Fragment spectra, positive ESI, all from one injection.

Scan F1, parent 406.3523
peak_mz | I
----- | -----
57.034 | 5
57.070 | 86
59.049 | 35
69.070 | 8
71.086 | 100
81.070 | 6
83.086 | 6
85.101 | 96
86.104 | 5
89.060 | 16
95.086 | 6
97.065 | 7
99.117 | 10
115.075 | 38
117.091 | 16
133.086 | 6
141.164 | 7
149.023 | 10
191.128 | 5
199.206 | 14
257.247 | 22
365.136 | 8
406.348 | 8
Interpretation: C22H48NO5+; most likely C22H44O5 as [M+NH4]+. No structure assigned. Elutes at 8.3 min.
Peak assignments: 57.034 = C3H5O+ | 57.070 = C4H9+ | 59.049 = C3H7O+ | 69.070 = C5H9+ | 71.086 = C5H11+ | 81.070 = C6H9+ | 83.086 = C6H11+ | 85.101 = C6H13+ | 95.086 = C7H11+ | 97.065 = C6H9O+ | 99.117 = C7H15+ | 115.075 = C6H11O2+ | 117.091 = C6H13O2+ | 141.164 = C10H21+ | 191.128 = C9H19O4+ | 199.206 = C13H27O+ | 257.247 = C16H33O2+ | 406.348 = precursor

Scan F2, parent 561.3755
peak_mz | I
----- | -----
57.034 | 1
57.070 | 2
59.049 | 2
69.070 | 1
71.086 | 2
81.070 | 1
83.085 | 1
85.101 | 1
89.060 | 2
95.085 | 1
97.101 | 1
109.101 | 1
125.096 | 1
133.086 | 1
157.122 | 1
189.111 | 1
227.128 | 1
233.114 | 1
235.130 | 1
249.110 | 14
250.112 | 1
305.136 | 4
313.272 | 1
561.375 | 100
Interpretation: C31H54NaO7+; most likely C31H54O7 as [M+Na]+. No structure assigned. Likely class: Glycerolipids. Another ion of the same compound would help confirm this. Elutes at 9.0 min.
Peak assignments: 57.034 = C3H5O+ | 57.070 = C4H9+ | 59.049 = C3H7O+ | 69.070 = C5H9+ | 71.086 = C5H11+ | 81.070 = C6H9+ | 83.085 = C6H11+ | 85.101 = C6H13+ | 95.085 = C7H11+ | 97.101 = C7H13+ | 109.101 = C8H13+ | 125.096 = C8H13O+ | 157.122 = C9H17O2+ | 189.111 = C9H17O4+ | 227.128 = C12H19O4+ | 233.114 = C12H18NaO3+ | 235.130 = C12H20NaO3+ | 249.110 = C12H18NaO4+ | 305.136 = C15H22NaO5+ | 561.375 = precursor

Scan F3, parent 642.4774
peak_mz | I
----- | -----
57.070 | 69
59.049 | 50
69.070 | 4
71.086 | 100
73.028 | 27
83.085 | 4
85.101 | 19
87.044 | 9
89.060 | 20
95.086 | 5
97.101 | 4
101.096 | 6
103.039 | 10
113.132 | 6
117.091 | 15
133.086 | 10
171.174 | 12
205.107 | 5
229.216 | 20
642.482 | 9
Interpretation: C32H68NO11+; most likely C32H64O11 as [M+NH4]+. No structure assigned. Elutes at 8.0 min.
Chance of each structure for C32H64O11 [M+NH4]+: 0.15 CCCCCCCCCCCCCOCCOCCOCCOCCOCCOCCOCCOCCOCCOC=O (in silico) | 0.05 CCCCCCCCCCCCCOCCOCCOCCOCCOCCOCCOCCOCCOCCC(=O)O | 0.80 other
Peak assignments: 57.070 = C4H9+ | 59.049 = C3H7O+ | 69.070 = C5H9+ | 71.086 = C5H11+ | 73.028 = C3H5O2+ | 83.085 = C6H11+ | 85.101 = C6H13+ | 87.044 = C4H7O2+ | 89.060 = C4H9O2+ | 95.086 = C7H11+ | 97.101 = C7H13+ | 101.096 = C6H13O+ | 103.039 = C4H7O3+ | 113.132 = C8H17+ | 117.091 = C6H13O2+ | 133.086 = C6H13O3+ | 171.174 = C11H23O+ | 205.107 = C9H17O5+ | 229.216 = C14H29O2+ | 642.482 = precursor

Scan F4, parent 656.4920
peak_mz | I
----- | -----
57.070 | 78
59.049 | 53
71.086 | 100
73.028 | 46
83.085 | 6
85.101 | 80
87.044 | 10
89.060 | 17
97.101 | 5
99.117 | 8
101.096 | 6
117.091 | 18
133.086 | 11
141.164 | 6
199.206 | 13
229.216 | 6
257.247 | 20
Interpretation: C33H70NO11+; most likely C33H66O11 as [M+NH4]+. No structure assigned. Elutes at 8.4 min.
Peak assignments: 57.070 = C4H9+ | 59.049 = C3H7O+ | 71.086 = C5H11+ | 73.028 = C3H5O2+ | 83.085 = C6H11+ | 85.101 = C6H13+ | 87.044 = C4H7O2+ | 89.060 = C4H9O2+ | 97.101 = C7H13+ | 99.117 = C7H15+ | 101.096 = C6H13O+ | 117.091 = C6H13O2+ | 133.086 = C6H13O3+ | 141.164 = C10H21+ | 199.206 = C13H27O+ | 229.216 = C14H29O2+ | 257.247 = C16H33O2+

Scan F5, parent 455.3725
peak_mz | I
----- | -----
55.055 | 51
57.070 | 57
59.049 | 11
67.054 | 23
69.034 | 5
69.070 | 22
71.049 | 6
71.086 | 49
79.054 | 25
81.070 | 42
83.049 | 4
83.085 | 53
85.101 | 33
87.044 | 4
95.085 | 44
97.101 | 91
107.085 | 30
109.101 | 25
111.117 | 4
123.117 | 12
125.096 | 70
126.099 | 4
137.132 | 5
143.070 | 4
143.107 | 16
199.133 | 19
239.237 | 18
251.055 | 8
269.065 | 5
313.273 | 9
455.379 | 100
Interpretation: Not annotated. Elutes at 8.6 min.

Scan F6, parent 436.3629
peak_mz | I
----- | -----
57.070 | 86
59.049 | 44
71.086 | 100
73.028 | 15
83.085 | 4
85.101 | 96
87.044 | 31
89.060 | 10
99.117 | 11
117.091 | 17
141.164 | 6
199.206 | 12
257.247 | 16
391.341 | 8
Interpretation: C23H50NO6+; most likely C23H46O6 as [M+NH4]+. No structure assigned. Elutes at 8.6 min.
Peak assignments: 57.070 = C4H9+ | 59.049 = C3H7O+ | 71.086 = C5H11+ | 73.028 = C3H5O2+ | 83.085 = C6H11+ | 85.101 = C6H13+ | 87.044 = C4H7O2+ | 99.117 = C7H15+ | 117.091 = C6H13O2+ | 141.164 = C10H21+ | 199.206 = C13H27O+ | 257.247 = C16H33O2+ | 391.341 = C22H47O5+ (CH3NO lost)

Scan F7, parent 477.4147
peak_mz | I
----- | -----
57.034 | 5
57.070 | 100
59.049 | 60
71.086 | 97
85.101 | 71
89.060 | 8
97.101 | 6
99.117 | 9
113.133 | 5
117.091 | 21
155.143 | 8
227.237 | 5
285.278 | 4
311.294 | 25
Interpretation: C27H57O6+; most likely C27H56O6 as [M+H]+. No structure assigned. Elutes at 9.1 min.
Chance of each structure for C27H56O6 [M+H]+: 0.16 CCCCCCCCCCCCOCC(C)OCC(C)OCC(C)OCC(C)OCC(C)O (in silico) | 0.16 CCCCCCCCCCCCOC(C)COC(C)COC(C)COC(C)COC(C)CO | 0.68 other
Peak assignments: 57.034 = C3H5O+ | 57.070 = C4H9+ | 59.049 = C3H7O+ | 71.086 = C5H11+ | 85.101 = C6H13+ | 97.101 = C7H13+ | 99.117 = C7H15+ | 113.133 = C8H17+ | 117.091 = C6H13O2+ | 155.143 = C10H19O+ | 227.237 = C15H31O+ | 285.278 = C18H37O2+

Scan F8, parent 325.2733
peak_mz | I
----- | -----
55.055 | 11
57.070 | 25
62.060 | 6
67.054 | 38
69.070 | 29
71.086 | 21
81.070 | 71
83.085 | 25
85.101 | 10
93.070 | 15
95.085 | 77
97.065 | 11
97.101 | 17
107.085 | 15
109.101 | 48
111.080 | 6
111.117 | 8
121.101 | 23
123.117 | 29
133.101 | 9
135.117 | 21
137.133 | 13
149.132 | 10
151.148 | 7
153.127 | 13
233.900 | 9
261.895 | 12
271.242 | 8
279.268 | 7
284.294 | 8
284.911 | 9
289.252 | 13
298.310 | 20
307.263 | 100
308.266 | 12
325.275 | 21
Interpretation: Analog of FA 16:1; mass difference +70.0419, +C4H6O. Ion C20H37O3+, neutral C20H36O3. The scaffold is a hypothesis. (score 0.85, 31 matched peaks). Elutes at 7.7 min.
Peak assignments: 55.055 = C4H7+ | 57.070 = C4H9+ | 67.054 = C5H7+ | 69.070 = C5H9+ | 71.086 = C5H11+ | 81.070 = C6H9+ | 83.085 = C6H11+ | 85.101 = C6H13+ | 93.070 = C7H9+ | 95.085 = C7H11+ | 97.065 = C6H9O+ | 97.101 = C7H13+ | 107.085 = C8H11+ | 109.101 = C8H13+ | 111.080 = C7H11O+ | 111.117 = C8H15+ | 121.101 = C9H13+ | 123.117 = C9H15+ | 135.117 = C10H15+ | 137.133 = C10H17+ | 149.132 = C11H17+ | 151.148 = C11H19+ | 153.127 = C10H17O+ | 289.252 = C20H33O+ (2 H2O lost) | 307.263 = C20H35O2+ (H2O lost) | 325.275 = precursor

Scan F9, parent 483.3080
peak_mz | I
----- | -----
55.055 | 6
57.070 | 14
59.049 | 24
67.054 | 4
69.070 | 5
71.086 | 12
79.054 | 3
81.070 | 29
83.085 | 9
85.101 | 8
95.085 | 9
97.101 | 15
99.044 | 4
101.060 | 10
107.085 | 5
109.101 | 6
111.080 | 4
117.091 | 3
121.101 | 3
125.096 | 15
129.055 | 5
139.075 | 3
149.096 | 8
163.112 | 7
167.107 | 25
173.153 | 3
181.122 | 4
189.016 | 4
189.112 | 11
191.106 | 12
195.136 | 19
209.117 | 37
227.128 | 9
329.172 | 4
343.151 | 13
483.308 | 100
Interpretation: Composition C28H44NaO5+; not identified further. Another ion of the same compound would help confirm this. Elutes at 8.9 min.
Peak assignments: 55.055 = C4H7+ | 57.070 = C4H9+ | 59.049 = C3H7O+ | 67.054 = C5H7+ | 69.070 = C5H9+ | 71.086 = C5H11+ | 79.054 = C6H7+ | 81.070 = C6H9+ | 83.085 = C6H11+ | 85.101 = C6H13+ | 95.085 = C7H11+ | 97.101 = C7H13+ | 99.044 = C5H7O2+ | 101.060 = C5H9O2+ | 107.085 = C8H11+ | 109.101 = C8H13+ | 111.080 = C7H11O+ | 117.091 = C6H13O2+ | 121.101 = C9H13+ | 125.096 = C8H13O+ | 129.055 = C6H9O3+ | 139.075 = C8H11O2+ | 149.096 = C10H13O+ | 163.112 = C11H15O+ | 167.107 = C10H15O2+ | 173.153 = C10H21O2+ | 181.122 = C11H17O2+ | 189.016 = C8H6NaO4+ | 189.112 = C9H17O4+ | 191.106 = C12H15O2+ | 195.136 = C10H20NaO2+ | 209.117 = C12H17O3+ | 227.128 = C12H19O4+ | 329.172 = C18H26NaO4+ | 343.151 = C18H24NaO5+ | 483.308 = precursor

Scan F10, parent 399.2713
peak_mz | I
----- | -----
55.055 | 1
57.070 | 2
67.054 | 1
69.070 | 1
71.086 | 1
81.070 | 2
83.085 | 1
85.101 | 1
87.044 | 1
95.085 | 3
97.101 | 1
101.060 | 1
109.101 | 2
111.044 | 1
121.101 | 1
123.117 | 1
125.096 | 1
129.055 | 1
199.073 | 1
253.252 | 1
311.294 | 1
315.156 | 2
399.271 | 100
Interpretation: C20H40NaO6+; most likely C20H40O6 as [M+Na]+. No structure assigned. Another ion of the same compound would help confirm this. Elutes at 7.6 min.
Peak assignments: 55.055 = C4H7+ | 57.070 = C4H9+ | 67.054 = C5H7+ | 69.070 = C5H9+ | 71.086 = C5H11+ | 81.070 = C6H9+ | 83.085 = C6H11+ | 85.101 = C6H13+ | 87.044 = C4H7O2+ | 95.085 = C7H11+ | 97.101 = C7H13+ | 101.060 = C5H9O2+ | 109.101 = C8H13+ | 111.044 = C6H7O2+ | 121.101 = C9H13+ | 123.117 = C9H15+ | 125.096 = C8H13O+ | 129.055 = C6H9O3+ | 253.252 = C17H33O+ | 399.271 = precursor

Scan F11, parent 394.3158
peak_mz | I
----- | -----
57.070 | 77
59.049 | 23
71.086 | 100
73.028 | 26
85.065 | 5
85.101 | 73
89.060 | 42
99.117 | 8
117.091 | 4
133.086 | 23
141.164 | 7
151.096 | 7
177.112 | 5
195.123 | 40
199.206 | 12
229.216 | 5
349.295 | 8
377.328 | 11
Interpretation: C20H44NO6+; most likely C20H40O6 as [M+NH4]+. No structure assigned. Elutes at 7.6 min.
Peak assignments: 57.070 = C4H9+ | 59.049 = C3H7O+ | 71.086 = C5H11+ | 73.028 = C3H5O2+ | 85.065 = C5H9O+ | 85.101 = C6H13+ | 89.060 = C4H9O2+ | 99.117 = C7H15+ | 117.091 = C6H13O2+ | 133.086 = C6H13O3+ | 141.164 = C10H21+ | 151.096 = C6H15O4+ | 177.112 = C8H17O4+ | 195.123 = C8H19O5+ | 199.206 = C13H27O+ | 229.216 = C14H29O2+ | 349.295 = C19H41O5+ (CH3NO lost)

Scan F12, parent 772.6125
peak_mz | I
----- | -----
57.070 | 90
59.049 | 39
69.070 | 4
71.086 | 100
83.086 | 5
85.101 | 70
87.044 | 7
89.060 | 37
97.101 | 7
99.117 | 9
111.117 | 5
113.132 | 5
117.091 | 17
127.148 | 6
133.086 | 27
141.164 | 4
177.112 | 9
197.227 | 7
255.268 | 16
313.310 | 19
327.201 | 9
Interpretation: C40H86NO12+; most likely C40H82O12 as [M+NH4]+. No structure assigned. Elutes at 9.2 min.
Chance of each structure for C40H82O12 [M+NH4]+: 0.12 CCCCCCCCCCCCCCOCC(C)OCC(C)OCC(C)OCC(C)OCCOCCOCCOCCOCCOCCOCCO (in silico) | 0.05 CCCCCCCCCCCCOCC(C)OCC(C)OCC(C)OCC(C)OCC(C)OCC(C)OCCOCCOCCOCCOCCO | 0.03 CCCCCCCCCCCCCOCC(C)OCC(C)OCC(C)OCC(C)OCC(C)OCCOCCOCCOCCOCCOCCO | 0.80 other
Peak assignments: 57.070 = C4H9+ | 59.049 = C3H7O+ | 69.070 = C5H9+ | 71.086 = C5H11+ | 83.086 = C6H11+ | 85.101 = C6H13+ | 87.044 = C4H7O2+ | 89.060 = C4H9O2+ | 97.101 = C7H13+ | 99.117 = C7H15+ | 111.117 = C8H15+ | 113.132 = C8H17+ | 117.091 = C6H13O2+ | 127.148 = C9H19+ | 133.086 = C6H13O3+ | 141.164 = C10H21+ | 177.112 = C8H17O4+ | 197.227 = C14H29+ | 255.268 = C17H35O+ | 313.310 = C20H41O2+ | 327.201 = C14H31O8+

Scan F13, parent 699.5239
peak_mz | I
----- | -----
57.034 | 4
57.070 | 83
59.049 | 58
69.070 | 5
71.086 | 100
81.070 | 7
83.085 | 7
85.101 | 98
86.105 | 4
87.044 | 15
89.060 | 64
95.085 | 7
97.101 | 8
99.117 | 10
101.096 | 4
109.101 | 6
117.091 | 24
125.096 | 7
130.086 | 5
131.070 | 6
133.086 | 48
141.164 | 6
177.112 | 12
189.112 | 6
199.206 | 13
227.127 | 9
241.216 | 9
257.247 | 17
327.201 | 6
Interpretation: Composition C36H75O12+; not identified further. Likely class: Organooxygen compounds. Elutes at 7.8 min.
Peak assignments: 57.034 = C3H5O+ | 57.070 = C4H9+ | 59.049 = C3H7O+ | 69.070 = C5H9+ | 71.086 = C5H11+ | 81.070 = C6H9+ | 83.085 = C6H11+ | 85.101 = C6H13+ | 87.044 = C4H7O2+ | 89.060 = C4H9O2+ | 95.085 = C7H11+ | 97.101 = C7H13+ | 99.117 = C7H15+ | 101.096 = C6H13O+ | 109.101 = C8H13+ | 117.091 = C6H13O2+ | 125.096 = C8H13O+ | 131.070 = C6H11O3+ | 133.086 = C6H13O3+ | 141.164 = C10H21+ | 177.112 = C8H17O4+ | 189.112 = C9H17O4+ | 199.206 = C13H27O+ | 227.127 = C12H19O4+ | 241.216 = C15H29O2+ | 257.247 = C16H33O2+ | 327.201 = C14H31O8+

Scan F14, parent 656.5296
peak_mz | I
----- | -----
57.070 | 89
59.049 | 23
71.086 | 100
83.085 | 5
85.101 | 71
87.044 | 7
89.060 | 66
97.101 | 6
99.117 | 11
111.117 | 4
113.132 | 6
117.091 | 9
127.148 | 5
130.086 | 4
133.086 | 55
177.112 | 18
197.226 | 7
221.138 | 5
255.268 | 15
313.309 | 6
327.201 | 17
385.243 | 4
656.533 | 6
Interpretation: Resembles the [M+NH4]+ spectrum of Polidocanol (CCCCCCCCCCCCOCCOCCOCCOCCOCCOCCOCCOCCOCCO, m/z 600.4681); the precursor differs by +C4H8. That gives C34H70O10 ([M+NH4]+). The link is tentative. Elutes at 8.7 min.
Peak assignments: 57.070 = C4H9+ | 71.086 = C5H11+ | 83.085 = C6H11+ | 85.101 = C6H13+ | 87.044 = C4H7O2+ | 97.101 = C7H13+ | 99.117 = C7H15+ | 111.117 = C8H15+ | 113.132 = C8H17+ | 117.091 = C6H13O2+ | 127.148 = C9H19+ | 313.309 = C20H41O2+ | 327.201 = C14H31O8+ | 656.533 = precursor

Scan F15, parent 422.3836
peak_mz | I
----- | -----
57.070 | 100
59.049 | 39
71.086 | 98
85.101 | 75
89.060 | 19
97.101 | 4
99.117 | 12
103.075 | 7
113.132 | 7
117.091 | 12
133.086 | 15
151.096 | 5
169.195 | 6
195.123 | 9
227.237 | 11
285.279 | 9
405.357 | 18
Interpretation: C23H52NO5+; most likely C23H48O5 as [M+NH4]+. No structure assigned. Elutes at 8.4 min.
Chance of each structure for C23H48O5 [M+NH4]+: 0.14 CCCCCCCCCCCCOCC(C)OCC(C)OCC(C)OCCO (in silico) | 0.03 CCCCCCCCCCCCOCC(C)OCC(C)OCCOCC(C)O (in silico) | 0.83 other
Peak assignments: 57.070 = C4H9+ | 59.049 = C3H7O+ | 71.086 = C5H11+ | 85.101 = C6H13+ | 97.101 = C7H13+ | 99.117 = C7H15+ | 103.075 = C5H11O2+ | 113.132 = C8H17+ | 117.091 = C6H13O2+ | 151.096 = C6H15O4+ | 169.195 = C12H25+ | 195.123 = C8H19O5+ | 227.237 = C15H31O+ | 405.357 = C23H49O5+ (NH3 lost)

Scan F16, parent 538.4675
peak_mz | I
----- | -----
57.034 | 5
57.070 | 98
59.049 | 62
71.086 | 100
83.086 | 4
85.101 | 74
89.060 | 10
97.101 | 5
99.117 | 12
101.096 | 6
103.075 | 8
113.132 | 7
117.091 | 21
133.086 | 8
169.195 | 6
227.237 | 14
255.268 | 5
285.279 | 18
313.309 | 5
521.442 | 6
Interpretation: C29H64NO7+; most likely C29H60O7 as [M+NH4]+. No structure assigned. Likely class: Organooxygen compounds. Elutes at 9.0 min.
Chance of each structure for C29H60O7 [M+NH4]+: 0.25 CCCCCCCCCCCCCOCC(C)OCC(C)OCC(C)OCC(C)OCCOCCO | 0.04 CCCCCCCCCCCCCCOCC(C)OCC(C)OCC(C)OCCOCCOCCO | 0.03 CCCCCCCCCCCCCCCOCC(C)OCC(C)OCCOCCOCCOCCO | 0.68 other
Peak assignments: 57.034 = C3H5O+ | 57.070 = C4H9+ | 59.049 = C3H7O+ | 71.086 = C5H11+ | 83.086 = C6H11+ | 85.101 = C6H13+ | 97.101 = C7H13+ | 99.117 = C7H15+ | 101.096 = C6H13O+ | 103.075 = C5H11O2+ | 113.132 = C8H17+ | 117.091 = C6H13O2+ | 169.195 = C12H25+ | 227.237 = C15H31O+ | 255.268 = C17H35O+ | 285.279 = C18H37O2+ | 521.442 = C29H61O7+ (NH3 lost)

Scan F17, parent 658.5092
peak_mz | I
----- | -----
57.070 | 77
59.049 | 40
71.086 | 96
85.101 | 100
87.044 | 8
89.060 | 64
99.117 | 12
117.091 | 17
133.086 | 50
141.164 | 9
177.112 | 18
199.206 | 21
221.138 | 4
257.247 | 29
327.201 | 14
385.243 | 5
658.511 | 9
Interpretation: Level 3: related to the [M+NH4]+ ion of Polidocanol, CCCCCCCCCCCCOCCOCCOCCOCCOCCOCCOCCOCCOCCO, with +C3H6O (+58.0419 Da). So [M+NH4]+ of C33H68O11. The formula is firmer than the structure. Elutes at 7.5 min.
Peak assignments: 57.070 = C4H9+ | 71.086 = C5H11+ | 85.101 = C6H13+ | 87.044 = C4H7O2+ | 89.060 = C4H9O2+ | 99.117 = C7H15+ | 117.091 = C6H13O2+ | 133.086 = C6H13O3+ | 177.112 = C8H17O4+ | 221.138 = C10H21O5+ | 257.247 = C16H33O2+ | 327.201 = C14H31O8+ | 385.243 = C17H37O9+ | 658.511 = precursor

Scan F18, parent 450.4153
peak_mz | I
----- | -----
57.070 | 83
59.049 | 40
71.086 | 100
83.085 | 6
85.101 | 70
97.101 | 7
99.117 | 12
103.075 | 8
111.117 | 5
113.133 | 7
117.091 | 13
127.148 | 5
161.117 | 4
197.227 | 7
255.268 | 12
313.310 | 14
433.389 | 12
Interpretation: C25H56NO5+; most likely C25H52O5 as [M+NH4]+. No structure assigned. Elutes at 9.2 min.
Chance of each structure for C25H52O5 [M+NH4]+: 0.19 CCCCCCCCCCCCCOCC(C)OCC(C)OCC(C)OCC(C)O (in silico) | 0.81 other
Peak assignments: 57.070 = C4H9+ | 59.049 = C3H7O+ | 71.086 = C5H11+ | 83.085 = C6H11+ | 85.101 = C6H13+ | 97.101 = C7H13+ | 99.117 = C7H15+ | 103.075 = C5H11O2+ | 111.117 = C8H15+ | 113.133 = C8H17+ | 117.091 = C6H13O2+ | 127.148 = C9H19+ | 161.117 = C8H17O3+ | 197.227 = C14H29+ | 433.389 = C25H53O5+ (NH3 lost)

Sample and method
Source given for the study: built environment
Mass spectrometer: Q Exactive
Sample metadata: method: C18 positive ESI Q Exactive Plus; material: metal surface swab; surface location: building_door_handle; extract: 50% ethanol; setting: office building
Title: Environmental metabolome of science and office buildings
